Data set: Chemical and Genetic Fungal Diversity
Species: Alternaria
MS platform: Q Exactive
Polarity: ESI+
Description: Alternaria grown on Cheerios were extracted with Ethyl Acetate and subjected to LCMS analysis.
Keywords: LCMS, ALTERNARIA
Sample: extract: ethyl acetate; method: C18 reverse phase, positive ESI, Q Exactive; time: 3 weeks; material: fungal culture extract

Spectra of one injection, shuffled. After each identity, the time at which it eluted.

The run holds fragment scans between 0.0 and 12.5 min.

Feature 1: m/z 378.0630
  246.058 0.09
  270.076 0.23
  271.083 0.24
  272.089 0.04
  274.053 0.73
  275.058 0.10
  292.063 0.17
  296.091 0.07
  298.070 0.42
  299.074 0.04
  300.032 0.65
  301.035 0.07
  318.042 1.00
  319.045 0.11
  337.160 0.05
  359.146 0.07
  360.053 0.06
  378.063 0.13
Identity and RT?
Best ion formula, uncertain: C17H16NO7S+. (p = 0.56). tR 202 s.
Assigned peaks: m/z 246.058 C13H12NO2S+ | m/z 270.076 C15H12NO4+ | m/z 271.083 C15H13NO4+• | m/z 274.053 C14H12NO3S+ | m/z 292.063 C14H14NO4S+ (loss of C3H2O3) | m/z 296.091 C17H14NO4+ (loss of H2O3S) | m/z 298.070 C16H12NO5+ (loss of CH4O2S) | m/z 300.032 C15H10NO4S+ (loss of C2H6O3) | m/z 318.042 C15H12NO5S+ (loss of C2H4O2) | m/z 360.053 C17H14NO6S+ (loss of H2O) | m/z 378.063 C17H16NO7S+ precursor

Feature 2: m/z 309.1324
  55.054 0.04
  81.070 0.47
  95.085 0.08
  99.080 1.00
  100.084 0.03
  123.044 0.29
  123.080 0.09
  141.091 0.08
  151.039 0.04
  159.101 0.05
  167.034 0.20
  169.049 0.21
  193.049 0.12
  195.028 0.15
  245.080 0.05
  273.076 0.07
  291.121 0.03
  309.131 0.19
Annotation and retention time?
Ion formula C16H21O6+; adduct and structure open. (p = 1.00). tR 207 s.
Assigned peaks: m/z 81.070 C6H9+ | m/z 95.085 C7H11+ | m/z 99.080 C6H11O+ | m/z 123.044 C7H7O2+ | m/z 123.080 C8H11O+ | m/z 141.091 C8H13O2+ | m/z 151.039 C8H7O3+ | m/z 159.101 C8H15O3+ | m/z 167.034 C8H7O4+ | m/z 169.049 C8H9O4+ | m/z 193.049 C10H9O4+ | m/z 195.028 C9H7O5+ | m/z 245.080 C14H13O4+ (loss of C2H8O2) | m/z 309.131 C16H21O6+ precursor

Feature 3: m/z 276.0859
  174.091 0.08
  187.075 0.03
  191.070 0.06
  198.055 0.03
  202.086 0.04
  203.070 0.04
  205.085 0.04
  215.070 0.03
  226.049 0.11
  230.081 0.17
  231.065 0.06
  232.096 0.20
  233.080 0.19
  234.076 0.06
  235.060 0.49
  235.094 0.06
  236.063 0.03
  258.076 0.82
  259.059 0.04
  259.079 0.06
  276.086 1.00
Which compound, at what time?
Ion formula C14H14NO5+; adduct and structure open. (p = 0.99). tR 193 s.
Assigned peaks: m/z 174.091 C11H12NO+ | m/z 191.070 C11H11O3+ (loss of C3H3NO2) | m/z 198.055 C12H8NO2+ (loss of C2H6O3) | m/z 202.086 C12H12NO2+ (loss of C2H2O3) | m/z 203.070 C12H11O3+ (loss of C2H3NO2) | m/z 205.085 C12H13O3+ (loss of C2HNO2) | m/z 226.049 C13H8NO3+ (loss of CH6O2) | m/z 230.081 C13H12NO3+ (loss of CH2O2) | m/z 231.065 C13H11O4+ (loss of CH3NO) | m/z 232.096 C13H14NO3+ (loss of CO2) | m/z 233.080 C13H13O4+ (loss of HNCO) | m/z 234.076 C12H12NO4+ (loss of C2H2O) | m/z 235.060 C12H11O5+ (loss of C2H3N) | m/z 258.076 C14H12NO4+ (loss of H2O) | m/z 259.059 C14H11O5+ (loss of NH3) | m/z 276.086 C14H14NO5+ precursor

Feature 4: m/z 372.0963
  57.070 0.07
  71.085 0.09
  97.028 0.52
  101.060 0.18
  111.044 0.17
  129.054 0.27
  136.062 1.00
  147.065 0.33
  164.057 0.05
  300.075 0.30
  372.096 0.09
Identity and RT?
Likely formula C13H17N5O6S ([M+H]+, ion C13H18N5O6S+). Class: 5'-deoxyribonucleosides. (p = 0.98). tR 23 s.
Chance of each structure for C13H17N5O6S [M+H]+: Nc1ncnc2c1ncn2C1OC(CS(=O)CCC(=O)O)C(O)C1O (in silico), p=0.12 | something else, p=0.88
Assigned peaks: m/z 57.070 C4H9+ | m/z 71.085 C5H11+ | m/z 97.028 C5H5O2+ | m/z 101.060 C5H9O2+ | m/z 111.044 C6H7O2+ | m/z 129.054 C6H9O3+ | m/z 136.062 C5H6N5+ | m/z 147.065 C6H11O4+ | m/z 164.057 C6H6N5O+ | m/z 300.075 C10H14N5O4S+ (loss of C3H4O2) | m/z 372.096 C13H18N5O6S+ precursor

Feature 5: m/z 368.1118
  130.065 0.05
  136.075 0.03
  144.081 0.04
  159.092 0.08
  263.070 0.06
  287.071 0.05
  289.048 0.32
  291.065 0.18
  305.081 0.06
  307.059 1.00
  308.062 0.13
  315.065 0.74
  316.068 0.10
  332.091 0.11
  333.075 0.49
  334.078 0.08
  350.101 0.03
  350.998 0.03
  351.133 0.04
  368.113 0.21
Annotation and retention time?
Likely formula C20H17NO6 ([M+H]+, ion C20H18NO6+). Class: Naphthacenes. (p = 0.96). tR 163 s.
Chance of each structure for C20H17NO6 [M+H]+: CC(O)C1(N)CC(=O)c2c(O)c3c(c(O)c2C1)C(=O)c1ccccc1C3=O (in silico), p=0.09 | CC(=O)C1Cc2c(O)c3c(c(O)c2C(N)(O)C1)C(=O)c1ccccc1C3=O, p=0.05 | NCC(=O)C1Cc2c(O)c3c(c(O)c2C(O)C1)C(=O)c1ccccc1C3=O, p=0.05 | something else, p=0.81
Assigned peaks: m/z 130.065 C9H8N+ | m/z 144.081 C10H10N+ | m/z 263.070 C17H11O3+ | m/z 291.065 C18H11O4+ (loss of C2H7NO2) | m/z 305.081 C19H13O4+ (loss of CH5NO2) | m/z 307.059 C18H11O5+ (loss of C2H7NO) | m/z 315.065 C20H11O4+ (loss of 2 H2O + NH3) | m/z 332.091 C20H14NO4+ (loss of 2 H2O) | m/z 333.075 C20H13O5+ (loss of H2O + NH3) | m/z 368.113 C20H18NO6+ precursor

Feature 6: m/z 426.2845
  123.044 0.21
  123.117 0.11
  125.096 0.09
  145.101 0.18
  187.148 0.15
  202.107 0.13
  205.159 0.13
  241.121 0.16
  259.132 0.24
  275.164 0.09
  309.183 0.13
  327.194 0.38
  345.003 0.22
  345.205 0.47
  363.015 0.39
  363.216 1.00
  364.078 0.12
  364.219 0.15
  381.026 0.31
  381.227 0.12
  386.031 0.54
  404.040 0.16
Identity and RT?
Likely formula C23H36O6 ([M+NH4]+, ion C23H40NO6+). (p = 0.95). tR 194 s.
Assigned peaks: m/z 123.044 C7H7O2+ | m/z 123.117 C9H15+ | m/z 125.096 C8H13O+ | m/z 145.101 C11H13+ | m/z 187.148 C14H19+ | m/z 202.107 C9H16NO4+ | m/z 205.159 C14H21O+ | m/z 309.183 C21H25O2+ | m/z 327.194 C21H27O3+ (loss of C2H13NO3) | m/z 345.205 C21H29O4+ (loss of C2H11NO2) | m/z 363.216 C21H31O5+ (loss of C2H9NO) | m/z 381.227 C21H33O6+ (loss of C2H7N)

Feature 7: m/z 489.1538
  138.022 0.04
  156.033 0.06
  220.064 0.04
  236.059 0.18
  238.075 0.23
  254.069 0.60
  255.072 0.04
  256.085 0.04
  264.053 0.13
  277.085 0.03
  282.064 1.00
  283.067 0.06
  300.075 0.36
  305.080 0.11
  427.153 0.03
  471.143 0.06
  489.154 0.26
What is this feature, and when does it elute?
Level 4: C19H18F2N10O4 | [M+H]+. tR 165 s.
Assigned peaks: m/z 236.059 C6H8F2N5O3+ | m/z 238.075 C6H10F2N5O3+ | m/z 264.053 C7H8F2N5O4+ | m/z 305.080 C9H11F2N6O4+ | m/z 471.143 C19H17F2N10O3+ (loss of H2O) | m/z 489.154 C19H19F2N10O4+ precursor

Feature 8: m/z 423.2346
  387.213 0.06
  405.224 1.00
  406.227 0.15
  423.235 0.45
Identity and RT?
Likely formula C21H36O7 ([M+Na]+, ion C21H36NaO7+). (p = 0.99). tR 181 s.
Assigned peaks: m/z 405.224 C21H34NaO6+ (loss of H2O) | m/z 423.235 C21H36NaO7+ precursor

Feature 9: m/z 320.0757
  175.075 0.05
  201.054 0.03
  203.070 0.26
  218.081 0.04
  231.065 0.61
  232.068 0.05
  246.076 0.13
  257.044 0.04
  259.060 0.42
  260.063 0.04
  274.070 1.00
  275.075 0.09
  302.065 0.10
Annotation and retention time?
Likely formula C15H13NO7 ([M+H]+, ion C15H14NO7+). (p = 0.96). tR 143 s.
Assigned peaks: m/z 175.075 C11H11O2+ | m/z 203.070 C12H11O3+ | m/z 231.065 C13H11O4+ (loss of C2H3NO3) | m/z 246.076 C13H12NO4+ (loss of C2H2O3) | m/z 259.060 C14H11O5+ (loss of CH3NO2) | m/z 274.070 C14H12NO5+ (loss of CH2O2) | m/z 302.065 C15H12NO6+ (loss of H2O)

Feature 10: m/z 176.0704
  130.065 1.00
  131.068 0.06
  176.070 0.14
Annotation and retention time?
Likely formula C10H9NO2 ([M+H]+, ion C10H10NO2+). (p = 0.98). tR 201 s.
Chance of each structure for C10H9NO2 [M+H]+: Indole-3-acetic acid, O=C(O)Cc1c[nH]c2ccccc12, p=0.36 | something else, p=0.64
Assigned peaks: m/z 130.065 C9H8N+ (loss of CH2O2) | m/z 176.070 C10H10NO2+ precursor

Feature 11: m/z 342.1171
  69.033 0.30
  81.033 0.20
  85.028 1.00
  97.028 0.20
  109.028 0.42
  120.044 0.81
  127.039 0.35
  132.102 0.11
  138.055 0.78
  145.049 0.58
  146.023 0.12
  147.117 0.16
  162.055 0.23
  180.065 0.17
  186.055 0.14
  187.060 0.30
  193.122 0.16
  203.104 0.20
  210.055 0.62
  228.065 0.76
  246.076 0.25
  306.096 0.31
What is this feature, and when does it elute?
Ion formula C15H20NO8+; adduct and structure open. Class: Benzene and substituted derivatives. (p = 1.00). tR 203 s.
Assigned peaks: m/z 69.033 C4H5O+ | m/z 81.033 C5H5O+ | m/z 85.028 C4H5O2+ | m/z 97.028 C5H5O2+ | m/z 109.028 C6H5O2+ | m/z 120.044 C7H6NO+ | m/z 127.039 C6H7O3+ | m/z 132.102 C6H14NO2+ | m/z 138.055 C7H8NO2+ | m/z 145.049 C6H9O4+ | m/z 147.117 C11H15+ | m/z 162.055 C9H8NO2+ | m/z 180.065 C9H10NO3+ | m/z 186.055 C11H8NO2+ | m/z 187.060 C8H11O5+ | m/z 193.122 C12H17O2+ | m/z 210.055 C13H8NO2+ | m/z 228.065 C13H10NO3+ | m/z 246.076 C13H12NO4+ (loss of C2H8O4) | m/z 306.096 C15H16NO6+ (loss of 2 H2O)

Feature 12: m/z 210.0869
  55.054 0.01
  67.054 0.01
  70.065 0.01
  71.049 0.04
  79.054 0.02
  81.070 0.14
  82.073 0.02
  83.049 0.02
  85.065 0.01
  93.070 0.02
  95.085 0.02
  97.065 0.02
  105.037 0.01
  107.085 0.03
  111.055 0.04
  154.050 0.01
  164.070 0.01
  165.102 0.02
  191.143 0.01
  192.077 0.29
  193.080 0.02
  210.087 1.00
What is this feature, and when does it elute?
Likely formula C9H11N3O3 ([M+H]+, ion C9H12N3O3+). (p = 0.71). tR 35 s.
Assigned peaks: m/z 55.054 C4H7+ | m/z 67.054 C5H7+ | m/z 70.065 C4H8N+ | m/z 71.049 C4H7O+ | m/z 79.054 C6H7+ | m/z 81.070 C6H9+ | m/z 83.049 C5H7O+ | m/z 85.065 C5H9O+ | m/z 93.070 C7H9+ | m/z 95.085 C7H11+ | m/z 97.065 C6H9O+ | m/z 107.085 C8H11+ | m/z 111.055 C5H7N2O+ (loss of C4H5NO2) | m/z 154.050 C7H8NO3+ (loss of C2H4N2) | m/z 192.077 C9H10N3O2+ (loss of H2O) | m/z 210.087 C9H12N3O3+ precursor

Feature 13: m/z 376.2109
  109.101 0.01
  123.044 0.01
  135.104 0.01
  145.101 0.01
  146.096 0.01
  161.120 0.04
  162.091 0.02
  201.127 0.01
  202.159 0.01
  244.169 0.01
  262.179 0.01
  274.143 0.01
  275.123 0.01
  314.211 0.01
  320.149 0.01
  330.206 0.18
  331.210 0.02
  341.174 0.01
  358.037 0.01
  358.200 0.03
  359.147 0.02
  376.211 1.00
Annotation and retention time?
Best ion formula, uncertain: C21H30NO5+. (p = 0.65). tR 217 s.
Assigned peaks: m/z 109.101 C8H13+ | m/z 123.044 C7H7O2+ | m/z 145.101 C11H13+ | m/z 146.096 C10H12N+ | m/z 161.120 C11H15N+• | m/z 162.091 C10H12NO+ | m/z 201.127 C14H17O+ | m/z 202.159 C14H20N+ | m/z 244.169 C16H22NO+ | m/z 262.179 C16H24NO2+ | m/z 274.143 C16H20NO3+ | m/z 314.211 C20H28NO2+ (loss of CH2O3) | m/z 320.149 C17H22NO5+ (loss of C4H8) | m/z 330.206 C20H28NO3+ (loss of CH2O2) | m/z 341.174 C21H25O4+ (loss of H2O + NH3) | m/z 358.200 C21H28NO4+ (loss of H2O) | m/z 376.211 C21H30NO5+ precursor

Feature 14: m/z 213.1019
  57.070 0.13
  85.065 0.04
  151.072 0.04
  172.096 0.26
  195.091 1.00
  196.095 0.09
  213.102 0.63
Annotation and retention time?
Likely formula C13H12N2O ([M+H]+, ion C13H13N2O+). (p = 0.99). tR 172 s.
Chance of each structure for C13H12N2O [M+H]+: Cordysinin C, CC(O)c1nccc2c1[nH]c1ccccc12, p=0.16 | 2-(9H-beta-Carbolin-1-yl)ethanol, OCCc1nccc2c1[nH]c1ccccc12, p=0.10 | something else, p=0.74
Assigned peaks: m/z 195.091 C13H11N2+ (loss of H2O) | m/z 213.102 C13H13N2O+ precursor

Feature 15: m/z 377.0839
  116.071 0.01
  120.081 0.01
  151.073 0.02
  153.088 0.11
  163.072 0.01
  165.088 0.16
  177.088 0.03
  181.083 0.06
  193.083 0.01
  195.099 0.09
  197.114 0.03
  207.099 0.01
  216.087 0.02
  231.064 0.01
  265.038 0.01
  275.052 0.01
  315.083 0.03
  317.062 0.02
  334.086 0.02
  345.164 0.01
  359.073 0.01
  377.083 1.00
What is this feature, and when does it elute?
Likely formula C16H18O9 ([M+Na]+, ion C16H18NaO9+). (p = 0.94). tR 175 s.
Assigned peaks: m/z 151.073 C7H12NaO2+ | m/z 163.072 C8H12NaO2+ | m/z 165.088 C8H14NaO2+ | m/z 177.088 C9H14NaO2+ | m/z 181.083 C8H14NaO3+ | m/z 193.083 C9H14NaO3+ | m/z 231.064 C13H11O4+ | m/z 275.052 C12H12NaO6+ | m/z 315.083 C15H16NaO6+ (loss of CH2O3) | m/z 317.062 C14H14NaO7+ (loss of C2H4O2) | m/z 359.073 C16H16NaO8+ (loss of H2O) | m/z 377.083 C16H18NaO9+ precursor

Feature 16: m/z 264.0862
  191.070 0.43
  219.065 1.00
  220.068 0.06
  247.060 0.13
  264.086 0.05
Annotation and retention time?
Best ion formula, uncertain: C13H14NO5+. (p = 0.76). tR 196 s.
Assigned peaks: m/z 191.070 C11H11O3+ (loss of C2H3NO2) | m/z 219.065 C12H11O4+ (loss of CH3NO) | m/z 247.060 C13H11O5+ (loss of NH3) | m/z 264.086 C13H14NO5+ precursor

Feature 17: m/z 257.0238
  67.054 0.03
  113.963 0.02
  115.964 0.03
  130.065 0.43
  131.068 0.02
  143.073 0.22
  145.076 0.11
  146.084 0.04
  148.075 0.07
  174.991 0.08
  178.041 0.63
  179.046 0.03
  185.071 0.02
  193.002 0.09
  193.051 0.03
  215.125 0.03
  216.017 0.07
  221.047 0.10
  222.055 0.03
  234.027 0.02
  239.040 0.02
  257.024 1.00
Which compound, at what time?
Best ion formula, uncertain: C11H11Cl2N2O+. (p = 0.63). tR 22 s.
Chance of each structure for C11H10Cl2N2O [M+H]+: Cc1[nH]c2ccccc2c1NC(=O)C(Cl)Cl (in silico), p=0.08 | 2,2-dichloro-N-(2-methyl-1H-indol-4-yl)acetamide, Cc1cc2c(NC(=O)C(Cl)Cl)cccc2[nH]1, p=0.03 | O=C(NCc1c[nH]c2ccccc12)C(Cl)Cl (in silico), p=0.03 | something else, p=0.86
Assigned peaks: m/z 67.054 C5H7+ | m/z 130.065 C9H8N+ | m/z 143.073 C10H9N+• | m/z 145.076 C9H9N2+ | m/z 148.075 C9H10NO+ | m/z 178.041 C10H9ClN+ (loss of CH2ClNO) | m/z 221.047 C11H10ClN2O+ (loss of HCl) | m/z 257.024 C11H11Cl2N2O+ precursor

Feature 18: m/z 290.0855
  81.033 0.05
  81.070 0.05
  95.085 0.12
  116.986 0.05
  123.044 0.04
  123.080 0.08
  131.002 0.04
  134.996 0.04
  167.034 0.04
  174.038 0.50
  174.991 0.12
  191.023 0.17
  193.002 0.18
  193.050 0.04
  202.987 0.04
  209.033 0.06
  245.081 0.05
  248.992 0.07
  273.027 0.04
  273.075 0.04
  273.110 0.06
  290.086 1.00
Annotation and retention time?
Likely formula C10H13N5O4 ([M+Na]+, ion C10H13N5NaO4+). (p = 0.91). tR 23 s.
Assigned peaks: m/z 81.033 C5H5O+ | m/z 81.070 C6H9+ | m/z 95.085 C7H11+ | m/z 123.044 C7H7O2+ | m/z 174.038 C5H5N5NaO+ | m/z 290.086 C10H13N5NaO4+ precursor

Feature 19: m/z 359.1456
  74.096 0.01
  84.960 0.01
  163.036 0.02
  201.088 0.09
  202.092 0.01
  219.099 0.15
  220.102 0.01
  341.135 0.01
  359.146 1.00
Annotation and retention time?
Likely formula C18H24O6 ([M+Na]+, ion C18H24NaO6+). (p = 0.97). tR 185 s.
Assigned peaks: m/z 163.036 C7H8NaO3+ | m/z 201.088 C11H14NaO2+ | m/z 219.099 C11H16NaO3+ | m/z 341.135 C18H22NaO5+ (loss of H2O) | m/z 359.146 C18H24NaO6+ precursor
